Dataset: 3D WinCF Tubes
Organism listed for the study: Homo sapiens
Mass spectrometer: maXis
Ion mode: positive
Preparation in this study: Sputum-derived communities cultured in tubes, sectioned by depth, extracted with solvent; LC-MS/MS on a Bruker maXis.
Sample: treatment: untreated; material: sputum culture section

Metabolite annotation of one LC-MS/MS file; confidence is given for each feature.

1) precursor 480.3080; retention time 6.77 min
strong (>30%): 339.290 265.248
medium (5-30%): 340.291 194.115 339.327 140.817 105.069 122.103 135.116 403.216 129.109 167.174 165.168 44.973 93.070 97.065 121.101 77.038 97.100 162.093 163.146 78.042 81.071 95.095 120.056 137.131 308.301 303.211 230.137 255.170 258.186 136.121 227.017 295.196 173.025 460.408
Lipid: LPE 18:1 (C23H46NO7P, [M+H]+).
Fragment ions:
- 77.038: C6H5+
- 81.071: C6H9+
- 93.070: C7H9+
- 97.065: C6H9O+
- 97.100: C7H13+
- 105.069: C8H9+
- 121.101: C9H13+
- 135.116: C10H15+
- 137.131: C10H17+
- 194.115: C11H16NO2+
- 230.137: C11H20NO4+
- 255.170: C11H28O4P+
- 258.186: C17H24NO+
- 339.290: C21H39O3+
- 339.327: C22H43O2+

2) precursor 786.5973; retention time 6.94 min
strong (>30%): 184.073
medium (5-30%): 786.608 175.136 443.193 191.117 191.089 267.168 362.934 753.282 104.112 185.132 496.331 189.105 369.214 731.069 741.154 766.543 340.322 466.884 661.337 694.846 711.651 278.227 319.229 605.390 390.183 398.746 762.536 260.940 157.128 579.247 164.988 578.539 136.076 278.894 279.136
Level 3: PC 36:2 | C44H84NO8P | [M+H]+.
Fragment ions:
- 136.076: C8H10NO+
- 184.073: C5H15NO4P+
- 185.132: C14H17+
- 340.322: C21H42NO2+

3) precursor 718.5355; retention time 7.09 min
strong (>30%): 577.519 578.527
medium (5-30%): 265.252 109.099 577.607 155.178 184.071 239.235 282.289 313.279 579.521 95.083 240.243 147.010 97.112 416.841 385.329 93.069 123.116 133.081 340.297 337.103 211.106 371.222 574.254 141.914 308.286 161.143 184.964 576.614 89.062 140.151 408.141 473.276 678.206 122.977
The ion is C39H77NO8P+. Class: Glycerophospholipids. Estimated probability 0.97.
Fragment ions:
- 93.069: C7H9+
- 123.116: C9H15+
- 155.178: C11H23+
- 184.071: C5H15NO4P+
- 239.235: C16H31O+
- 265.252: C18H33O+
- 340.297: C24H38N+
- 371.222: C23H31O4+
- 385.329: C23H45O4+
- 577.519: C37H69O4+
- 578.527: C33H73NO4P+

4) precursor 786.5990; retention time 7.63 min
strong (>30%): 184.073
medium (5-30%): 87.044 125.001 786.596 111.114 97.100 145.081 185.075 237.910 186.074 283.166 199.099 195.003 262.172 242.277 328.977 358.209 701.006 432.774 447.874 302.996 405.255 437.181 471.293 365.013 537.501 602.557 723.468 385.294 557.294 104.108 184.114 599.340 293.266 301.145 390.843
[M+H]+ of PC 36:2, C44H84NO8P (rule-based lipid annotation).
Fragment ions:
- 87.044: C4H7O2+
- 97.100: C7H13+
- 104.108: C5H14NO+
- 184.073: C5H15NO4P+
- 186.074: C8H12NO4+
- 385.294: C22H41O5+
- 602.557: C36H77NO3P+
- 786.596: precursor

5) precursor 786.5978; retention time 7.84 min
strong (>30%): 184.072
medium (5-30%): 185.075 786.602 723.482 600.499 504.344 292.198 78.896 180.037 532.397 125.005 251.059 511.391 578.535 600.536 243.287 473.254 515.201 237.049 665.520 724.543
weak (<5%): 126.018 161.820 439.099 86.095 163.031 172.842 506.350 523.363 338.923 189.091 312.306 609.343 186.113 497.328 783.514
phosphatidylcholine; PC 36:2; C44H84NO8P; [M+H]+.
Fragment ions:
- 86.095: C5H12N+
- 126.018: C5H4NO3+
- 184.072: C5H15NO4P+
- 186.113: C9H16NO3+
- 189.091: C12H13O2+
- 504.344: C26H51NO6P+
- 511.391: C30H56O4P+
- 600.536: C39H70NO3+
- 786.602: precursor

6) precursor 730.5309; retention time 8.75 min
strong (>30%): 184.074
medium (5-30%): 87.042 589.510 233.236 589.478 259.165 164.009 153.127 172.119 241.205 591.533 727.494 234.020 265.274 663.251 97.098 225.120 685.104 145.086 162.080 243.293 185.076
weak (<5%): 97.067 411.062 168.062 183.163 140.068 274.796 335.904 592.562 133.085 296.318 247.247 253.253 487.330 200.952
No annotation.

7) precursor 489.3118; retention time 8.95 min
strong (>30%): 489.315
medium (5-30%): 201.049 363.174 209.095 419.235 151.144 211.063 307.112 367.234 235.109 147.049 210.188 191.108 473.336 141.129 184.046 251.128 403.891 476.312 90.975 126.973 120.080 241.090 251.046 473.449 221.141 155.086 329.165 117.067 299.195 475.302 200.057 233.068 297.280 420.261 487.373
No confident match or formula.

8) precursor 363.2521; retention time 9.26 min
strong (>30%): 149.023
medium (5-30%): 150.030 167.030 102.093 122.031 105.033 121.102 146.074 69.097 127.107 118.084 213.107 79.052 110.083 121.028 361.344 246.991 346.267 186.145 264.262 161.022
Likely formula C22H34O4 ([M+H]+, ion C22H35O4+). Class: Benzene and substituted derivatives. Estimated probability 0.90.
Possible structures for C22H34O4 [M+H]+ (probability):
- Diheptyl phthalate, CCCCCCCOC(=O)c1ccccc1C(=O)OCCCCCCC, p=11%
- Diisoheptyl phthalate, CC(C)CCCCOC(=O)c1ccccc1C(=O)OCCCCC(C)C, p=4%
- 2-tetradecoxycarbonylbenzoic acid, CCCCCCCCCCCCCCOC(=O)c1ccccc1C(=O)O, p=3%
- other, p=82%
Fragment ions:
- 105.033: C7H5O+
- 121.028: C7H5O2+
- 121.102: C9H13+
- 149.023: C8H5O3+
- 161.022: C9H5O3+

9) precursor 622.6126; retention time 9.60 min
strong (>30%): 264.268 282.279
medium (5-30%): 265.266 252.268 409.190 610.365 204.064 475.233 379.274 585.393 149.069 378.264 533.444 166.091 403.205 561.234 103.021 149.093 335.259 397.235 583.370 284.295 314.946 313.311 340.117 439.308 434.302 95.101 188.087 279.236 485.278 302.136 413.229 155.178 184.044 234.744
Cer 18:1;O2/22:0, C40H79NO3, [M+H]+; ceramide by its class-specific fragments.
Fragment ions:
- 155.178: C11H23+
- 252.268: C17H34N+
- 264.268: C18H34N+
- 282.279: C18H36NO+
- 284.295: C18H38NO+
- 313.311: C20H41O2+

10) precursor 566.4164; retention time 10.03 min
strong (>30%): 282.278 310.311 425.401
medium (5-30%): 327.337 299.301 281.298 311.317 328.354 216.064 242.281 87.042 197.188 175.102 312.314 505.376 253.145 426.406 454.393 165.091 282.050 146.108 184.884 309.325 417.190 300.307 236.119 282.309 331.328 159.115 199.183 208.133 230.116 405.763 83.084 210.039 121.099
Lipid: LPE 24:0 (C29H60NO7P, [M+H]+).
Fragment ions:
- 83.084: C6H11+
- 121.099: C9H13+
- 159.115: C12H15+
- 165.091: C10H13O2+
- 197.188: C13H25O+
- 208.133: C12H18NO2+
- 242.281: C16H36N+
- 282.278: C18H36NO+
- 310.311: C20H40NO+
- 328.354: C21H46NO+
- 425.401: C27H53O3+

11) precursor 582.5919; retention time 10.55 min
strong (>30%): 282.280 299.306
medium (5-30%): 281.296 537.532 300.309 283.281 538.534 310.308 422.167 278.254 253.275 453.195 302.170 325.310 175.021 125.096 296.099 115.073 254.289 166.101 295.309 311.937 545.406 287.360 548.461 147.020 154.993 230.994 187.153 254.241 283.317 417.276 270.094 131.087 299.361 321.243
The ion is C36H76N3O2+. This ion alone may not settle the call. Estimated probability 0.95.
Fragment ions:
- 125.096: C8H13O+
- 281.296: C18H37N2+
- 282.280: C18H36NO+
- 295.309: C19H39N2+
- 299.306: C18H39N2O+
- 310.308: C20H40NO+
- 325.310: C21H41O2+
- 537.532: C34H69N2O2+ (C2H7N lost)

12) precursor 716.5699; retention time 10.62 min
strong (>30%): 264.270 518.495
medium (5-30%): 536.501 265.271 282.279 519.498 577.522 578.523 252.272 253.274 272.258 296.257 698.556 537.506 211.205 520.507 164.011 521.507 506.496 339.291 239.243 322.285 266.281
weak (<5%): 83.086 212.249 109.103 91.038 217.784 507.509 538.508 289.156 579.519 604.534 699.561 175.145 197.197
Likely formula C40H77NO9 ([M+H]+, ion C40H78NO9+). Class: Sphingolipids. Estimated probability 0.95.
Fragment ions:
- 83.086: C6H11+
- 91.038: C3H7O3+
- 211.205: C14H27O+
- 264.270: C18H34N+
- 272.258: C16H34NO2+
- 282.279: C18H36NO+
- 289.156: C21H21O+
- 296.257: C18H34NO2+
- 506.496: C33H64NO2+
- 507.509: C34H67O2+
- 518.495: C34H64NO2+
- 520.507: C34H66NO2+
- 521.507: C38H65+
- 536.501: C34H66NO3+
- 577.522: C37H69O4+
- 698.556: C40H76NO8+ (H2O lost)

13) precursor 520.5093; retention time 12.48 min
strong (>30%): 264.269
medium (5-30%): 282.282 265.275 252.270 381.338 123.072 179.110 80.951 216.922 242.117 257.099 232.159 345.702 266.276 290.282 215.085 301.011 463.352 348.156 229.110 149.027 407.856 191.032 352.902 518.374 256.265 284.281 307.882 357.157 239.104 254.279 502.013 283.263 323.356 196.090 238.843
Lipid: Cer 18:1;O2/16:0 (C34H67NO3, [M+H-H2O]+).
Fragment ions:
- 252.270: C17H34N+
- 256.265: C16H34NO+
- 264.269: C18H34N+
- 283.263: C18H35O2+
- 290.282: C20H36N+

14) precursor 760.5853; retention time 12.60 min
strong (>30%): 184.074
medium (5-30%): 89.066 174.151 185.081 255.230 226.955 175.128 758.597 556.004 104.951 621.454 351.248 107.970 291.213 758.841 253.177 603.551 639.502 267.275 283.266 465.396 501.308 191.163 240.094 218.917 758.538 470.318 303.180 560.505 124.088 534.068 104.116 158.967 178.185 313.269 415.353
Fragments are those of a phosphatidylcholine. Mass fits PC 34:1, C42H82NO8P, as [M+H]+.
Fragment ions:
- 185.081: C9H13O4+
- 191.163: C10H23O3+
- 253.177: C15H25O3+
- 255.230: C16H31O2+
- 291.213: C15H31O5+
- 415.353: C28H47O2+
- 465.396: C29H53O4+

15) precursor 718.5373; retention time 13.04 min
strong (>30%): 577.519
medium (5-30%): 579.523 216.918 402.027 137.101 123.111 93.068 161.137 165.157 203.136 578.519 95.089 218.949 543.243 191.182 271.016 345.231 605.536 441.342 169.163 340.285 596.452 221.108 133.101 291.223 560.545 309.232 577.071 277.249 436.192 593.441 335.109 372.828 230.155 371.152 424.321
PE 34:1, C39H76NO8P, [M+H]+; phosphatidylethanolamine by its class-specific fragments.
Fragment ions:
- 93.068: C7H9+
- 133.101: C10H13+
- 230.155: C15H20NO+
- 277.249: C19H33O+
- 340.285: C20H38NO3+
- 577.519: C37H69O4+
